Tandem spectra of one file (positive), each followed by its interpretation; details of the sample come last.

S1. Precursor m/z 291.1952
strong (>30%): 291.1954 [C18H27O3+ (precursor)] 207.1380 [C13H19O2+ (C5H8O lost)] 151.0754 [C9H11O2+ (C9H16O lost)] 111.0808 [C7H11O+ (C11H16O2 lost)]
medium (5-30%): 233.1536 [C15H21O2+ (C3H6O lost)] 208.1414 197.1172 [C11H17O3+ (C7H10 lost)] 189.1275 [C13H17O+ (C5H10O2 lost)] 186.1125 172.0969 152.0787 123.0807 [C8H11O+ (C10H16O2 lost)] 113.0599 [C6H9O2+ (C12H18O lost)] 87.0446 [C4H7O2+]
Which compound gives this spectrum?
The ion is C18H27O3+. Another ion of the same compound would help confirm this. (p = 0.93). tR 4.2 min.

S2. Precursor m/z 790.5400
strong (>30%): 335.2574 [C21H35O3+] 184.0734 [C5H15NO4P+] 128.1184
medium (5-30%): 333.2425 [C21H33O3+] 259.2058 [C18H27O+] 159.1169 [C12H15+] 133.1013 [C10H13+] 121.1014 [C9H13+] 119.0871 111.0919 95.0859 [C7H11+] 93.0703 [C7H9+] 85.0766 81.0704 [C6H9+]
Best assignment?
The ion is C45H77NO8P+. (p = 0.91). tR 6.1 min.

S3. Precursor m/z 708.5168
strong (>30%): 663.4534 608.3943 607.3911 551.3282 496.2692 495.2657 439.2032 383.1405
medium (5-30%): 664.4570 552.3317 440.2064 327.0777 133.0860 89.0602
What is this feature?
Unassigned. tR 5.9 min.

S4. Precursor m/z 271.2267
strong (>30%): 235.2061 [C16H27O+ (2 H2O lost)] 217.1950 [C16H25+ (3 H2O lost)] 123.1170 [C9H15+ (C7H16O3 lost)] 121.1013 [C9H13+ (C7H18O3 lost)] 109.1015 [C8H13+ (C8H18O3 lost)] 97.1016 [C7H13+ (C9H18O3 lost)] 95.0860 [C7H11+ (C9H20O3 lost)] 83.0861 [C6H11+ (C10H20O3 lost)] 81.0705 [C6H9+ (C10H22O3 lost)]
medium (5-30%): 255.2312 207.2108 [C15H27+ (CH2O2 + H2O lost)] 137.1326 [C10H17+ (C6H14O3 lost)] 133.1012 119.0857 [C9H11+ (C7H20O3 lost)]
Which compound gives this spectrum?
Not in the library, but it fragments like 8-hydroxy-8-(3-octyloxiran-2-yl)octanoic acid (CCCCCCCCC1OC1C(O)CCCCCCC(=O)O) offset by -44.0262 = -C2H4O. Ion C16H31O3+, neutral C16H30O3. Treat the relationship as a lead only. tR 5.4 min.

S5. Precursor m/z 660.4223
strong (>30%): 520.4077 519.4044 [C30H56NaO5+ (C2H8NO4P lost)] 184.0734 95.0860 [C7H11+] 81.0705 [C6H9+]
medium (5-30%): 642.4125 [C32H62NNaO8P+ (H2O lost)] 208.1699 [C13H22NO+] 181.1222 [C11H17O2+] 163.1118 [C11H15O+] 147.1188 121.1014 [C9H13+] 109.1015 [C8H13+] 89.0603 85.0654 [C5H9O+]
Best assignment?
The ion is C32H64NNaO9P+. Another ion of the same compound would help confirm this. (p = 0.97). tR 5.6 min.

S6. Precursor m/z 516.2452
strong (>30%): 233.1533 [C15H21O2+] 137.0597 [C8H9O2+]
medium (5-30%): 234.1575 215.1458 187.1501 145.0510 127.0409 119.0505 105.0710 [C8H9+] 105.0197 99.0456 97.0301 91.0553 [C7H7+] 85.0294 [C4H5O2+]
Best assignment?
Ion C24H38NO11+, likely [M+NH4]+ of C24H34O11; structure open. (p = 0.94). tR 3.6 min.

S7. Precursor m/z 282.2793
strong (>30%): 265.2519 247.2419 [C18H31+ (H2O + NH3 lost)] 149.1345 135.1169 [C10H15+ (C8H21NO lost)] 121.1014 [C9H13+ (C9H23NO lost)] 111.1172 [C8H15+ (C10H21NO lost)] 109.1015 [C8H13+ (C10H23NO lost)] 97.1016 [C7H13+ (C11H23NO lost)] 95.0860 [C7H11+ (C11H25NO lost)] 83.0861 [C6H11+ (C12H25NO lost)] 81.0705 [C6H9+]
medium (5-30%): 123.1169 [C9H15+ (C9H21NO lost)] 107.0858 [C8H11+ (C10H25NO lost)] 85.1017 [C6H13+ (C12H23NO lost)]
Identity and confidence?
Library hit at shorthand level: FA 18:1 amide | C18H35NO | [M+H]+. The chain is known only by its carbons and double bonds. tR 5.7 min.

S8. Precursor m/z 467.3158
strong (>30%): 467.3157 [C30H43O4+ (precursor)] 181.1222 [C11H17O2+] 163.1117 [C11H15O+] 125.0614 89.0602 85.0653 [C5H9O+]
medium (5-30%): 435.2890 [C29H39O3+ (CH4O lost)] 157.1011 [C12H13+] 151.1138 133.1013 [C10H13+] 133.0860 119.0857 [C9H11+] 109.0650 [C7H9O+] 93.0703 [C7H9+]
Best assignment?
The ion is C30H43O4+. (p = 0.99). tR 5.5 min.

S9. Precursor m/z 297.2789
strong (>30%): 297.2786 [C19H37O2+ (precursor)] 109.1015 [C8H13+ (C11H24O2 lost)] 95.0860 [C7H11+] 81.0705 [C6H9+]
medium (5-30%): 256.2631 137.1328 [C10H17+ (C9H20O2 lost)] 135.1186 123.1169 [C9H15+ (C10H22O2 lost)] 121.1014 [C9H13+ (C10H24O2 lost)] 107.0859 [C8H11+ (C11H26O2 lost)] 97.1017 [C7H13+] 93.0705 [C7H9+] 85.0654 [C5H9O+] 83.0862 [C6H11+]
Annotation?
Ion C19H37O2+, likely [M+H]+ of C19H36O2; structure open. (p = 0.82). tR 5.7 min.

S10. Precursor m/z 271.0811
strong (>30%): 109.0287 [C6H5O2+ (C6H10O5 lost)]
medium (5-30%): 225.0472 127.0391 [C6H7O3+ (C6H8O4 lost)] 110.0335 99.0445 [C5H7O2+ (C7H8O5 lost)] 97.0301 85.0297 81.0712 81.0341 [C5H5O+ (C7H10O6 lost)]
weak (<5%): 243.0561 210.9225 192.9135 103.0402 95.0871
Identity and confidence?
The ion is C12H15O7+. Another ion of the same compound would help confirm this. (p = 0.97). tR 3.7 min.

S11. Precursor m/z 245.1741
strong (>30%): 186.1154 172.0993 101.0601 [C5H9O2+ (C8H16O2 lost)] 87.0446 [C4H7O2+ (C9H18O2 lost)]
medium (5-30%): 181.1613 163.1482 [C12H19+ (CH6O4 lost)] 124.0887 121.1028 114.0917 107.0862 [C8H11+ (C5H14O4 lost)] 97.1027 95.0871 83.0870 81.0706 [C6H9+ (C7H16O4 lost)]
What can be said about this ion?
The ion is C13H25O4+. Another ion of the same compound would help confirm this. (p = 0.91). tR 4.3 min.

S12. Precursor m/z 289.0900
strong (>30%): 127.0391 [C6H7O3+ (C6H10O5 lost)] 109.0300 99.0445 [C5H7O2+ (C7H10O6 lost)] 85.0290 [C4H5O2+]
medium (5-30%): 186.1131 172.0968 145.0497 [C6H9O4+ (C6H8O4 lost)] 103.0394 [C4H7O3+ (C8H10O5 lost)] 101.0613 97.0289 [C5H5O2+ (C7H12O6 lost)] 90.9781 87.0446 [C4H7O2+] 84.0450 81.0341 [C5H5O+]
Best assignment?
The ion is C12H17O8+. (p = 1.00). tR 3.7 min.

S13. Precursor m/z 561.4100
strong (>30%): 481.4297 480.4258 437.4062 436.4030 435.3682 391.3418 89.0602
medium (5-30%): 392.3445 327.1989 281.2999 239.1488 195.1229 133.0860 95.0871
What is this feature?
Not annotated. tR 5.9 min.

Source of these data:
Organism: Zea mays
Instrument: Q-Exactive
Sample: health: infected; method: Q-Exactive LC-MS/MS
Dataset: 3D-Maize I
